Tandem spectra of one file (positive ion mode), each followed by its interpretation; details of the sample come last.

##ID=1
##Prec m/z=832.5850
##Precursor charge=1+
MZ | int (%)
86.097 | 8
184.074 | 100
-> Fragment formulas: 184.074 C5H15NO4P+, 86.097 C5H12N+. [M+H]+ of PC 40:7, C48H82NO8P (rule-based lipid annotation). Retention 9.9 min.

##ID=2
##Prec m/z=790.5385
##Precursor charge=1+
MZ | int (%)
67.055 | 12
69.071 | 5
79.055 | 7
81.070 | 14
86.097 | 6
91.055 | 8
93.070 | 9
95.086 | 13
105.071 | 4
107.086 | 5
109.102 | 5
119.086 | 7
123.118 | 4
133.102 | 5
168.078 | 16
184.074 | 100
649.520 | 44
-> Fragment formulas: 184.074 C5H15NO4P+, 168.078 C5H15NO3P+, 81.070 C6H9+. Ion formula C45H77NO8P+; adduct and structure open. Retention 9.7 min.

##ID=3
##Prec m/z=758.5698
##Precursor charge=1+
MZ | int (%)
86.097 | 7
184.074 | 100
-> Fragments: 184.074 C5H15NO4P+, 86.097 C5H12N+. Lipid PC 34:2 (C42H80NO8P, [M+H]+); chains and positions are not fixed. Retention 10.3 min.

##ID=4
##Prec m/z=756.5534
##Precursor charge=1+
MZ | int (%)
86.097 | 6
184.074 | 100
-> Level 3: PC 34:3 | C42H78NO8P | [M+H]+. Retention 9.7 min.

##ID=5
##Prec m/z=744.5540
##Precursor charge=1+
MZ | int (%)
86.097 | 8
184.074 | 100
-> Fragment formulas: 184.074 C5H15NO4P+, 86.097 C5H12N+. Ion formula C41H79NO8P+; adduct and structure open. Retention 9.8 min.

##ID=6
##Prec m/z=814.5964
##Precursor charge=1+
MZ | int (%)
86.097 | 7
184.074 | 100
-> Ion formula C45H85NO9P+; adduct and structure open. This ion alone may not settle the call. Retention 10.4 min.

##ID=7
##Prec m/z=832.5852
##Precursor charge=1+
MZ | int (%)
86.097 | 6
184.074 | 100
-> Fragments: 184.074 C5H15NO4P+, 86.097 C5H12N+. Likely formula C48H82NO8P ([M+H]+, ion C48H83NO8P+). Retention 9.5 min.

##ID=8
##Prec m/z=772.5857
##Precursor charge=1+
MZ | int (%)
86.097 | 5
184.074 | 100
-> Peaks explained: 184.074 C5H15NO4P+, 86.097 C5H12N+. Ion formula C43H83NO8P+; adduct and structure open. Retention 10.2 min.

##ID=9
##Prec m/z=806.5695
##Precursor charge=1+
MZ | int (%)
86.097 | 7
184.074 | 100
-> Fragments: 184.074 C5H15NO4P+, 86.097 C5H12N+. Lipid PC 38:6 (C46H80NO8P, [M+H]+); chains and positions are not fixed. Retention 9.5 min.

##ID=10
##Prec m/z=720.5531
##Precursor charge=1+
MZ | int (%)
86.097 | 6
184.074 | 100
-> Assigned ions: 184.074 C5H15NO4P+, 86.097 C5H12N+. Ion formula C39H79NO8P+; adduct and structure open. Retention 10.1 min.

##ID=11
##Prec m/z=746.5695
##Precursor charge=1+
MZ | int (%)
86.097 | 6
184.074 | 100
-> Fragments: 184.074 C5H15NO4P+, 86.097 C5H12N+. Likely formula C41H80NO8P ([M+H]+, ion C41H81NO8P+). Retention 10.2 min.

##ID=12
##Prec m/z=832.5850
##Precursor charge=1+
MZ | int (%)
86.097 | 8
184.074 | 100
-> Main product ions: 184.074 C5H15NO4P+, 86.097 C5H12N+. Likely formula C48H82NO8P ([M+H]+, ion C48H83NO8P+). Retention 10.1 min.

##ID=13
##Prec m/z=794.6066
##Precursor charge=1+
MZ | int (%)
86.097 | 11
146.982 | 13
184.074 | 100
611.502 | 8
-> Peaks explained: 611.502 C33H72O7P+, 184.074 C5H15NO4P+, 86.097 C5H12N+. Likely formula C46H84NO7P ([M+H]+, ion C46H85NO7P+). Retention 10.3 min.

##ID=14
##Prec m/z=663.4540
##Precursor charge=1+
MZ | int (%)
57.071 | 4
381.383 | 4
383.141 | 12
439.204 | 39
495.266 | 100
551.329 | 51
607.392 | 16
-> Fragment formulas: 607.392 C38H56O4P+, 551.329 C34H48O4P+, 495.266 C30H40O4P+, 439.204 C26H32O4P+. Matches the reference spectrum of Tris(2,4-di-tert-butylphenyl)phosphate. Formula C42H63O4P, ion [M+H]+, structure CC(C)(C)c1ccc(OP(=O)(Oc2ccc(C(C)(C)C)cc2C(C)(C)C)Oc2ccc(C(C)(C)C)cc2C(C)(C)C)c(C(C)(C)C)c1. Retention 10.4 min.

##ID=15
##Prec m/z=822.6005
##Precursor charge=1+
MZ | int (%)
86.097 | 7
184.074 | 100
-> Main product ions: 184.074 C5H15NO4P+, 86.097 C5H12N+. Ion formula C47H85NO8P+; adduct and structure open. Retention 9.5 min.

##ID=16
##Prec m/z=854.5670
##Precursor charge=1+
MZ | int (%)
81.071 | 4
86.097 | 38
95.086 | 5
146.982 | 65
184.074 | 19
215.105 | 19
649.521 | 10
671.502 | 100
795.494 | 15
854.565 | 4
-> Main product ions: 146.982 C2H5NaO4P+, 95.086 C7H11+, 86.097 C5H12N+. Likely formula C48H82NO8P ([M+Na]+, ion C48H82NNaO8P+). Retention 9.5 min.

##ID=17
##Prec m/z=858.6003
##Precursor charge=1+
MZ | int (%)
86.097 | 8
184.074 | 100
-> Level 3: PC 42:8 | C50H84NO8P | [M+H]+. Retention 9.5 min.

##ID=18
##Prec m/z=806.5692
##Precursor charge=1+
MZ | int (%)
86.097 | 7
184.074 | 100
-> Fragments: 184.074 C5H15NO4P+, 86.097 C5H12N+. phosphatidylcholine; PC 38:6; C46H80NO8P; [M+H]+. Only the total of carbons and double bonds is known. Retention 9.9 min.

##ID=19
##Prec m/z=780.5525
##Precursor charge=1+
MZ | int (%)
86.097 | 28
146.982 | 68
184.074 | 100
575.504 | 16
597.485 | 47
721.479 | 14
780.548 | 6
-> Assigned ions: 721.479 C39H71NaO8P+, 146.982 C2H5NaO4P+, 86.097 C5H12N+. Ion formula C42H80NNaO8P+; adduct and structure open. Retention 9.9 min.

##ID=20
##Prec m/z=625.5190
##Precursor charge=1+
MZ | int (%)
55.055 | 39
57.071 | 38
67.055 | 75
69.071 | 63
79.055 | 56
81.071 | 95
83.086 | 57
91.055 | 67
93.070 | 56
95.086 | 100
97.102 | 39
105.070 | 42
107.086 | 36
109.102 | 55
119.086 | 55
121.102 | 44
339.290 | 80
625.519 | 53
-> Ion formula C41H69O4+; adduct and structure open. Class: Glycerolipids. Retention 10.1 min.

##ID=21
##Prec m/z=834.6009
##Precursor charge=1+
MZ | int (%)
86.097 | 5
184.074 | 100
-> Fragment formulas: 184.074 C5H15NO4P+, 86.097 C5H12N+. Lipid PC 40:6 (C48H84NO8P, [M+H]+); chains and positions are not fixed. Retention 10.3 min.

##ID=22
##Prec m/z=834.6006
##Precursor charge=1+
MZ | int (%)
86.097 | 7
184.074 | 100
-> Assigned ions: 184.074 C5H15NO4P+, 86.097 C5H12N+. Lipid PC 40:6 (C48H84NO8P, [M+H]+); chains and positions are not fixed. Retention 10.1 min.

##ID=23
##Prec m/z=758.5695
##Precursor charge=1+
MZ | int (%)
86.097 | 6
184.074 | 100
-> Assigned ions: 184.074 C5H15NO4P+, 86.097 C5H12N+. Lipid PC 34:2 (C42H80NO8P, [M+H]+); chains and positions are not fixed. Retention 9.9 min.

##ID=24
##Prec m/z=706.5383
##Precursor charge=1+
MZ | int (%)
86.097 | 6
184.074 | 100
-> Fragment formulas: 184.074 C5H15NO4P+, 86.097 C5H12N+. Lipid PC 30:0 (C38H76NO8P, [M+H]+); chains and positions are not fixed. Retention 9.7 min.

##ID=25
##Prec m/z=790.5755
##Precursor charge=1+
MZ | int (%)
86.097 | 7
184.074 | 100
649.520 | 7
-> Fragments: 184.074 C5H15NO4P+, 86.097 C5H12N+. Level 3: PC O-38:7 | C46H80NO7P | [M+H]+. Retention 9.9 min.

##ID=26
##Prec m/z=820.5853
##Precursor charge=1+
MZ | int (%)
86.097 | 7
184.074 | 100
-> Fragment formulas: 184.074 C5H15NO4P+, 86.097 C5H12N+. Ion formula C47H83NO8P+; adduct and structure open. Retention 9.7 min.

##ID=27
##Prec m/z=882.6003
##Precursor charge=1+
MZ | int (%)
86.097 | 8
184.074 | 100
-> Fragments: 184.074 C5H15NO4P+, 86.097 C5H12N+. Lipid: PC 44:10 (C52H84NO8P, [M+H]+). Sum composition; the individual chains are not resolved. Retention 9.6 min.

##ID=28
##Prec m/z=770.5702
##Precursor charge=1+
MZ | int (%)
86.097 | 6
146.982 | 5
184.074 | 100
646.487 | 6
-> Main product ions: 184.074 C5H15NO4P+, 86.097 C5H12N+. Likely formula C43H80NO8P ([M+H]+, ion C43H81NO8P+). Retention 9.6 min.

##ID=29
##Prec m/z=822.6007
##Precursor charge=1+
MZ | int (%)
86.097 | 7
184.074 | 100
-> Main product ions: 184.074 C5H15NO4P+, 86.097 C5H12N+. Ion formula C47H85NO8P+; adduct and structure open. Retention 10.3 min.

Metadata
Source: Danio rerio
Instrument: Thermo Q Exactive HF-X Orbitrap
Preparation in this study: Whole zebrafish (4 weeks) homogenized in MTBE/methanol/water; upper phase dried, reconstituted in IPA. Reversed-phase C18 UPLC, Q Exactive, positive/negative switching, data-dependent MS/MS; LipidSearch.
Material: muscle
Genotype: tango2 mutant
Time: 4 weeks
Method: reversed phase C18, positive/negative switching, lipidomics
Sample: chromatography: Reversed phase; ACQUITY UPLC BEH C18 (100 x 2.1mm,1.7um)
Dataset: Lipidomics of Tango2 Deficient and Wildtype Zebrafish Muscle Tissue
